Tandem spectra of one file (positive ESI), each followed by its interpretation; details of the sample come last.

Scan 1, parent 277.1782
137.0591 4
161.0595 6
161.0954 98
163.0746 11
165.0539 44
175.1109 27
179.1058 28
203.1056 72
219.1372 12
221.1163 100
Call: The ion is C17H25O3+. (p = 1.00). RT 10.4 min.
Peak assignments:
  137.0591: C8H9O2+
  161.0595: C10H9O2+
  161.0954: C11H13O+
  163.0746: C10H11O2+
  165.0539: C9H9O3+
  175.1109: C12H15O+
  179.1058: C11H15O2+ loss of C6H10O
  203.1056: C13H15O2+ loss of C4H10O
  219.1372: C14H19O2+ loss of C3H6O
  221.1163: C13H17O3+ loss of C4H8
Ranked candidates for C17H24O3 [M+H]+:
  CC(C)(C)C1=CC(=CC(=O)CO)C=C(C(C)(C)C)C1=O 0.10
  not listed 0.90

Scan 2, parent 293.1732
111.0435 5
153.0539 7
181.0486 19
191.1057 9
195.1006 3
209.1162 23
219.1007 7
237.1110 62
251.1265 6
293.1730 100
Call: The ion is C17H25O4+. (p = 0.99). RT 10.4 min.
Peak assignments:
  111.0435: C6H7O2+
  153.0539: C8H9O3+
  181.0486: C9H9O4+
  191.1057: C12H15O2+
  195.1006: C11H15O3+ loss of C6H10O
  209.1162: C12H17O3+ loss of C5H8O
  219.1007: C13H15O3+ loss of C4H10O
  237.1110: C13H17O4+ loss of C4H8
  251.1265: C14H19O4+ loss of C3H6
  293.1730: precursor

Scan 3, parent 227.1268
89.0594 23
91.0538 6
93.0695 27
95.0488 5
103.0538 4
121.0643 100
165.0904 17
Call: The ion is C12H19O4+. Class: Phenol ethers. (p = 1.00). RT 10.7 min.
Peak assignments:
  89.0594: C4H9O2+
  91.0538: C7H7+
  93.0695: C7H9+
  95.0488: C6H7O+
  103.0538: C8H7+
  121.0643: C8H9O+
  165.0904: C10H13O2+ loss of C2H6O2

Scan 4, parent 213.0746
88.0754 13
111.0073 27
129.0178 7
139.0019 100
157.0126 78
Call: The ion is C10H13O5+. (p = 0.97). RT 10.8 min.
Peak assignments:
  111.0073: C5H3O3+
  129.0178: C5H5O4+ loss of C5H8O
  157.0126: C6H5O5+ loss of C4H8

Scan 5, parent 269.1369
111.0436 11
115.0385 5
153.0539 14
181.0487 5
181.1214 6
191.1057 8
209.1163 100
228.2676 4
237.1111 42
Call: The ion is C14H21O5+. (p = 1.00). RT 10.1 min.
Peak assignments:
  111.0436: C6H7O2+
  115.0385: C5H7O3+
  153.0539: C8H9O3+
  181.0487: C9H9O4+ loss of C5H12O
  181.1214: C11H17O2+ loss of C3H4O3
  191.1057: C12H15O2+ loss of C2H6O3
  209.1163: C12H17O3+ loss of C2H4O2
  237.1111: C13H17O4+ loss of CH4O

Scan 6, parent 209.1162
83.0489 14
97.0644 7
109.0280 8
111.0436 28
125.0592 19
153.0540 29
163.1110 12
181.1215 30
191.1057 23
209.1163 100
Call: The ion is C12H17O3+. (p = 0.99). RT 10.1 min.
Peak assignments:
  83.0489: C5H7O+
  97.0644: C6H9O+
  109.0280: C6H5O2+
  111.0436: C6H7O2+ loss of C6H10O
  125.0592: C7H9O2+ loss of C5H8O
  153.0540: C8H9O3+ loss of C4H8
  163.1110: C11H15O+ loss of CH2O2
  181.1215: C11H17O2+ loss of CO
  191.1057: C12H15O2+ loss of H2O
  209.1163: precursor

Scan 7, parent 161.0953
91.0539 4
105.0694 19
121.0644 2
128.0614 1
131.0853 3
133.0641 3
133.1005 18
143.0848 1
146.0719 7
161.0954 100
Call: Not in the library, but it fragments like 4-Phenyl-3-buten-2-one (CC(=O)C=Cc1ccccc1) offset by +14.0157 = +CH2. Likely C11H12O, observed as [M+H]+. Suggests one more CH2 (methylated form or homolog). The formula is firmer than the structure. Co-elutes with scan 1, which gives this ion as a fragment: possibly formed in the source. RT 10.4 min.
Peak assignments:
  91.0539: C7H7+ loss of C4H6O
  105.0694: C8H9+ loss of C3H4O
  121.0644: C8H9O+ loss of C3H4
  131.0853: C10H11+ loss of CH2O
  133.1005: C10H13+ loss of CO
  143.0848: C11H11+ loss of H2O
  146.0719: C10H10O+•
  161.0954: precursor

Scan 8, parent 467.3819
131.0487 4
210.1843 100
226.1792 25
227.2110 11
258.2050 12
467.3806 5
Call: The ion is C27H51N2O4+. (p = 0.98). RT 10.6 min.
Peak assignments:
  131.0487: C9H7O+
  210.1843: C13H24NO+
  226.1792: C13H24NO2+
  227.2110: C13H27N2O+
  258.2050: C14H28NO3+
  467.3806: precursor

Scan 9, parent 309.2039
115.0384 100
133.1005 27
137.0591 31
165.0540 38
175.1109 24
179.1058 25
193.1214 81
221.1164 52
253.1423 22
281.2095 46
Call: The ion is C18H29O4+. (p = 1.00). RT 10.3 min.
Peak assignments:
  115.0384: C5H7O3+
  133.1005: C10H13+
  137.0591: C8H9O2+
  165.0540: C9H9O3+
  175.1109: C12H15O+
  179.1058: C11H15O2+
  193.1214: C12H17O2+
  221.1164: C13H17O3+ loss of C5H12O
  253.1423: C14H21O4+ loss of C4H8
  281.2095: C17H29O3+ loss of CO

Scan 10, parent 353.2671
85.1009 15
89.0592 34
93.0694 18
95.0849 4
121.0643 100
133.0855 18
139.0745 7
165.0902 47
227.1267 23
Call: Likely formula C21H36O4 ([M+H]+, ion C21H37O4+). (p = 0.99). RT 10.8 min.
Peak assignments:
  85.1009: C6H13+
  93.0694: C7H9+
  95.0849: C7H11+
  121.0643: C8H9O+
  139.0745: C8H11O2+
  165.0902: C10H13O2+
  227.1267: C12H19O4+
Ranked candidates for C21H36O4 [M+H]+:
  2-[2-[2-(4-nonylphenoxy)ethoxy]ethoxy]ethanol, CCCCCCCCCc1ccc(OCCOCCOCCO)cc1 0.20
  CCCCCCC(C)(C)c1ccc(OCCOCCOCCO)cc1 0.07
  not listed 0.73

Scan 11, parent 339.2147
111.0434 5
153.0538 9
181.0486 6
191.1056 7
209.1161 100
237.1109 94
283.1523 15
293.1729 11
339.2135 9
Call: Likely formula C19H30O5 ([M+H]+, ion C19H31O5+). Class: Carboxylic acids and derivatives. (p = 0.96). RT 10.3 min.
Peak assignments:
  111.0434: C6H7O2+
  153.0538: C8H9O3+
  181.0486: C9H9O4+
  191.1056: C12H15O2+
  209.1161: C12H17O3+
  237.1109: C13H17O4+
  283.1523: C15H23O5+ loss of C4H8
  293.1729: C17H25O4+ loss of C2H6O
  339.2135: precursor

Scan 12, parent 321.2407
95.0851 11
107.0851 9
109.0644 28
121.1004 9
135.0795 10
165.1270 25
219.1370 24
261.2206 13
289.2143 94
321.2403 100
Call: The ion is C20H33O3+. (p = 1.00). RT 10.0 min.
Peak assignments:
  95.0851: C7H11+
  107.0851: C8H11+
  109.0644: C7H9O+
  121.1004: C9H13+
  135.0795: C9H11O+
  165.1270: C11H17O+
  219.1370: C14H19O2+
  261.2206: C18H29O+ loss of C2H4O2
  289.2143: C19H29O2+ loss of CH4O
  321.2403: precursor

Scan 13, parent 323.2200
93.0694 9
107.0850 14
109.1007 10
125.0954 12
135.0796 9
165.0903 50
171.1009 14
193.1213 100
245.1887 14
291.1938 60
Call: Likely formula C19H30O4 ([M+H]+, ion C19H31O4+). (p = 0.97). RT 10.8 min.
Peak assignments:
  93.0694: C7H9+
  107.0850: C8H11+
  109.1007: C8H13+
  125.0954: C8H13O+
  135.0796: C9H11O+
  165.0903: C10H13O2+
  171.1009: C9H15O3+
  193.1213: C12H17O2+
  245.1887: C17H25O+ loss of C2H6O3
  291.1938: C18H27O3+ loss of CH4O

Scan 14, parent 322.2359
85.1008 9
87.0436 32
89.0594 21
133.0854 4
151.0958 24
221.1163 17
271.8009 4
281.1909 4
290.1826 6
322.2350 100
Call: The ion is C19H32NO3+. (p = 0.98). RT 10.3 min.
Peak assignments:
  85.1008: C6H13+
  87.0436: C4H7O2+
  221.1163: C13H17O3+
  322.2350: precursor

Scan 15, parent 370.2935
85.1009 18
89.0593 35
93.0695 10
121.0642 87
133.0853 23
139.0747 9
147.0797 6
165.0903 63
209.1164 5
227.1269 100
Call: Likely formula C21H36O4 ([M+NH4]+, ion C21H40NO4+). Class: Phenol ethers. (p = 0.99). RT 10.7 min.
Peak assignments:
  85.1009: C6H13+
  93.0695: C7H9+
  121.0642: C8H9O+
  139.0747: C8H11O2+
  147.0797: C10H11O+
  165.0903: C10H13O2+
  227.1269: C12H19O4+
Ranked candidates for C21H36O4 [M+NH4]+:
  CCCCCCC(C)(C)c1ccc(OCCOCCOCCO)cc1 0.29
  not listed 0.71

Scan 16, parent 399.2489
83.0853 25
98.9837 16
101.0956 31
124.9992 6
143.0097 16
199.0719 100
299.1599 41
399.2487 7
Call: Level 2: Tri(butoxyethyl)phosphate | C18H39O7P | [M+H]+ | CCCCOCCOP(=O)(OCCOCCCC)OCCOCCCC. Compound class: Organic phosphoric acids and derivatives. RT 10.4 min.
Peak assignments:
  83.0853: C6H11+
  98.9837: H4O4P+
  101.0956: C6H13O+ (*CCOCCCC)
  124.9992: C2H6O4P+
  143.0097: C2H8O5P+
  199.0719: C6H16O5P+
  299.1599: C12H28O6P+ (*OP(=O)(OCCOCCCC)OCCOCCCC)
  399.2487: precursor

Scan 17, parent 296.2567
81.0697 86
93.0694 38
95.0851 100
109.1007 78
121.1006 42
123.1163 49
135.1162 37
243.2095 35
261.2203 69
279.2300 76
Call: The ion is C18H34NO2+. (p = 1.00). RT 10.2 min.
Peak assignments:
  81.0697: C6H9+
  93.0694: C7H9+
  95.0851: C7H11+
  109.1007: C8H13+
  121.1006: C9H13+
  123.1163: C9H15+
  135.1162: C10H15+
  243.2095: C18H27+ loss of 2 H2O + NH3
  261.2203: C18H29O+ loss of H2O + NH3
  279.2300: C18H31O2+ loss of NH3

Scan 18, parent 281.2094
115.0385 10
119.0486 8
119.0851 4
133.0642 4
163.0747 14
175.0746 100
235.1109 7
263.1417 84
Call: Not annotated. RT 10.3 min.

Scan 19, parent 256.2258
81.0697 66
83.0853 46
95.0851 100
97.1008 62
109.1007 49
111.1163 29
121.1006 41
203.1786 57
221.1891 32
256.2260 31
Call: The ion is C15H30NO2+. (p = 0.99). RT 10.1 min.
Peak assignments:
  81.0697: C6H9+
  83.0853: C6H11+
  95.0851: C7H11+
  97.1008: C7H13+
  109.1007: C8H13+
  111.1163: C8H15+
  121.1006: C9H13+
  203.1786: C15H23+ loss of 2 H2O + NH3
  221.1891: C15H25O+ loss of H2O + NH3
  256.2260: precursor

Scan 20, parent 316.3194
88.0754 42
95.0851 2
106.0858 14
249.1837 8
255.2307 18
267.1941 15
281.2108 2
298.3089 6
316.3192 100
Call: The ion is C19H42NO2+. Class: Fatty Acyls. (p = 1.00). RT 10.2 min.
Peak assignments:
  95.0851: C7H11+
  298.3089: C19H40NO+ loss of H2O
  316.3192: precursor

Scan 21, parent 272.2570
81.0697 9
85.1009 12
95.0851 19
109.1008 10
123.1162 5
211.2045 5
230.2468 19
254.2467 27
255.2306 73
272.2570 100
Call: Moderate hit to Myristoyl Ethanolamide, CCCCCCCCCCCCCC(=O)NCCO; C16H33NO2 as [M+H]+. The formula is firmer than the structure. The spectrum does not place double bonds or branches. Compound class: Organonitrogen compounds. RT 10.4 min.
Peak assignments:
  81.0697: C6H9+
  85.1009: C6H13+
  95.0851: C7H11+
  109.1008: C8H13+
  123.1162: C9H15+
  211.2045: C14H27O+ loss of C2H7NO
  254.2467: C16H32NO+ loss of H2O
  255.2306: C16H31O2+ loss of NH3
  272.2570: precursor

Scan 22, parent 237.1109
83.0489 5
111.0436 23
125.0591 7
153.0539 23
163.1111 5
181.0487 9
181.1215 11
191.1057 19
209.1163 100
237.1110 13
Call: The ion is C13H17O4+. (p = 0.99). RT 10.1 min.
Peak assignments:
  83.0489: C5H7O+
  111.0436: C6H7O2+
  125.0591: C7H9O2+
  153.0539: C8H9O3+ loss of C5H8O
  163.1111: C11H15O+ loss of C2H2O3
  181.0487: C9H9O4+ loss of C4H8
  181.1215: C11H17O2+ loss of C2O2
  191.1057: C12H15O2+ loss of CH2O2
  209.1163: C12H17O3+ loss of CO
  237.1110: precursor

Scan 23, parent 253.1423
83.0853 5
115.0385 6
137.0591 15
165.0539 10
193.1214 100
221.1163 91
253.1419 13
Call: Likely formula C14H20O4 ([M+H]+, ion C14H21O4+). (p = 0.98). RT 10.5 min.
Peak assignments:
  83.0853: C6H11+
  115.0385: C5H7O3+
  137.0591: C8H9O2+
  165.0539: C9H9O3+ loss of C5H12O
  193.1214: C12H17O2+ loss of C2H4O2
  221.1163: C13H17O3+ loss of CH4O
  253.1419: precursor
Ranked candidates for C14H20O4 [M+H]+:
  COC(=O)CCC(=O)C1=C(C)C(=O)CCC1(C)C (in silico) 0.09
  COC(=O)C1(C)CC2C(=O)CC1(C)C(=O)C2(C)C 0.07
  not listed 0.84

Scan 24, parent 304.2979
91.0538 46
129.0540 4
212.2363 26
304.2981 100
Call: The ion is C21H38N+. Class: Benzene and substituted derivatives. (p = 0.94). RT 10.2 min.
Peak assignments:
  91.0538: C7H7+
  212.2363: C14H30N+ loss of C7H8
  304.2981: precursor

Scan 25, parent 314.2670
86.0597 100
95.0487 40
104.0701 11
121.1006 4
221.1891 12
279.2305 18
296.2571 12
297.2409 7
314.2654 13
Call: The ion is C18H36NO3+. (p = 0.98). RT 10.7 min.
Peak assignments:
  86.0597: C4H8NO+
  95.0487: C6H7O+
  104.0701: C4H10NO2+
  121.1006: C9H13+
  221.1891: C15H25O+ loss of C3H11NO2
  279.2305: C18H31O2+ loss of H2O + NH3
  296.2571: C18H34NO2+ loss of H2O
  297.2409: C18H33O3+ loss of NH3
  314.2654: precursor

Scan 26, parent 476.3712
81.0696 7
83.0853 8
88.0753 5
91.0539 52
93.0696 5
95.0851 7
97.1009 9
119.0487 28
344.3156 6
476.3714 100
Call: Ion formula probably C29H50NO4+. (p = 0.89). RT 10.2 min.
Peak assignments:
  81.0696: C6H9+
  83.0853: C6H11+
  88.0753: C4H10NO+
  91.0539: C7H7+
  93.0696: C7H9+
  95.0851: C7H11+
  97.1009: C7H13+
  119.0487: C8H7O+
  476.3714: precursor

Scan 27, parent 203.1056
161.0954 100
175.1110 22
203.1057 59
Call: The ion is C13H15O2+. (p = 1.00). RT 10.4 min.
Peak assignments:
  161.0954: C11H13O+ loss of C2H2O
  175.1110: C12H15O+ loss of CO
  203.1057: precursor

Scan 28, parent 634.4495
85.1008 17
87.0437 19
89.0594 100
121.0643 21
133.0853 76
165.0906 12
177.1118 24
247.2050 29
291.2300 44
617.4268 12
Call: C33H60O10, seen as [M+NH4]+. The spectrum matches Nonoxynol-9, CCCCCCCCCc1ccc(OCCOCCOCCOCCOCCOCCOCCOCCOCCO)cc1 (MSI level 2). (Benzenoids > Phenol ethers). RT 10.6 min.
Peak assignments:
  85.1008: C6H13+ (*CCCCCC)
  87.0437: C4H7O2+
  89.0594: C4H9O2+ (*CCOCCO)
  121.0643: C8H9O+
  133.0853: C6H13O3+ (*CCOCCOCCO)
  165.0906: C10H13O2+
  177.1118: C8H17O4+ (*CCOCCOCCOCCO)
  247.2050: C17H27O+ (*CCOc1ccc(CCCCCCCCC)cc1)
  291.2300: C19H31O2+ (*CCOCCOc1ccc(CCCCCCCCC)cc1)

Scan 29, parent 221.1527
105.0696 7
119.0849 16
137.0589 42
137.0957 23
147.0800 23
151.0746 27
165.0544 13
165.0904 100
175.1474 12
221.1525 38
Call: The ion is C14H21O2+. (p = 1.00). RT 10.2 min.
Peak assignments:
  105.0696: C8H9+
  119.0849: C9H11+
  137.0589: C8H9O2+ loss of C6H12
  137.0957: C9H13O+ loss of C5H8O
  147.0800: C10H11O+ loss of C4H10O
  151.0746: C9H11O2+ loss of C5H10
  165.0904: C10H13O2+ loss of C4H8
  175.1474: C13H19+ loss of CH2O2
  221.1525: precursor

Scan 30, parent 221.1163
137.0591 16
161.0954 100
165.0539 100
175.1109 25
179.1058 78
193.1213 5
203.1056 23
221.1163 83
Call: The ion is C13H17O3+. (p = 1.00). RT 10.3 min.
Peak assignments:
  137.0591: C8H9O2+ loss of C5H8O
  161.0954: C11H13O+ loss of C2H4O2
  165.0539: C9H9O3+ loss of C4H8
  175.1109: C12H15O+ loss of CH2O2
  179.1058: C11H15O2+ loss of C2H2O
  193.1213: C12H17O2+ loss of CO
  203.1056: C13H15O2+ loss of H2O
  221.1163: precursor

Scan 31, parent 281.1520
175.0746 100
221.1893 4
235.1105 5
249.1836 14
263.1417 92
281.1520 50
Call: Likely formula C19H20O2 ([M+H]+, ion C19H21O2+). (p = 0.83). RT 10.3 min.
Peak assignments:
  175.0746: C11H11O2+
  235.1105: C17H15O+ loss of C2H6O
  263.1417: C19H19O+ loss of H2O
  281.1520: precursor

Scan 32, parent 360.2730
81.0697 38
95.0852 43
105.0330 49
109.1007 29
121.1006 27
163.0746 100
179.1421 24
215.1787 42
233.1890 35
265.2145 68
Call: Likely formula C19H34O5 ([M+NH4]+, ion C19H38NO5+). (p = 0.94). RT 10.5 min.
Peak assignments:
  81.0697: C6H9+
  95.0852: C7H11+
  105.0330: C7H5O+
  109.1007: C8H13+
  121.1006: C9H13+
  163.0746: C10H11O2+
  179.1421: C12H19O+
  215.1787: C16H23+
  233.1890: C16H25O+
  265.2145: C17H29O2+ loss of C2H9NO3

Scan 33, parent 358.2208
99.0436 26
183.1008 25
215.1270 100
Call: Ion formula probably C18H32NO6+. This ion alone may not settle the call. (p = 0.83). RT 10.1 min.
Peak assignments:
  99.0436: C5H7O2+
  183.1008: C10H15O3+
  215.1270: C11H19O4+

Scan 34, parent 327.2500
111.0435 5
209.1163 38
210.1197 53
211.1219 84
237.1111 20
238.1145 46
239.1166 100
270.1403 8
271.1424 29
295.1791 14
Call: Not annotated. RT 10.1 min.

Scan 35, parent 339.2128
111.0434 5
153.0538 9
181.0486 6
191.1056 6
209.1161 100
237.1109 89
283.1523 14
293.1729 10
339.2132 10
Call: No annotation. RT 10.3 min.

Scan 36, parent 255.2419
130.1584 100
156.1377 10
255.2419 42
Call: Likely formula C15H30N2O ([M+H]+, ion C15H31N2O+). Class: Organic carbonic acids and derivatives. (p = 0.99). RT 10.4 min.
Peak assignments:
  130.1584: C8H20N+
  156.1377: C9H18NO+ loss of C6H13N
  255.2419: precursor
Ranked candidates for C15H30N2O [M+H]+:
  1,1-dibutyl-3-cyclohexylurea, CCCCN(CCCC)C(=O)NC1CCCCC1 0.25
  3-cyclohexyl-1,1-bis(2-methylpropyl)urea, CC(C)CN(CC(C)C)C(=O)NC1CCCCC1 0.17
  not listed 0.58

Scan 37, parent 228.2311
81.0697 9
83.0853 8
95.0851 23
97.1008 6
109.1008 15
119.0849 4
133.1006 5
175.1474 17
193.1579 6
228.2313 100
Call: The ion is C14H30NO+. (p = 0.97). RT 10.6 min.
Peak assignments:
  81.0697: C6H9+
  83.0853: C6H11+
  95.0851: C7H11+
  97.1008: C7H13+
  109.1008: C8H13+
  228.2313: precursor

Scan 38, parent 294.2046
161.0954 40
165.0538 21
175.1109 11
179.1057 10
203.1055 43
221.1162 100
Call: The ion is C17H28NO3+. Class: Benzene and substituted derivatives. (p = 1.00). RT 10.3 min.
Peak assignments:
  161.0954: C11H13O+
  165.0538: C9H9O3+
  175.1109: C12H15O+
  179.1057: C11H15O2+
  221.1162: C13H17O3+ loss of C4H11N

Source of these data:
Acquired on: Q Exactive
Run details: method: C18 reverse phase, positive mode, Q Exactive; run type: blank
Study: Soil DOM
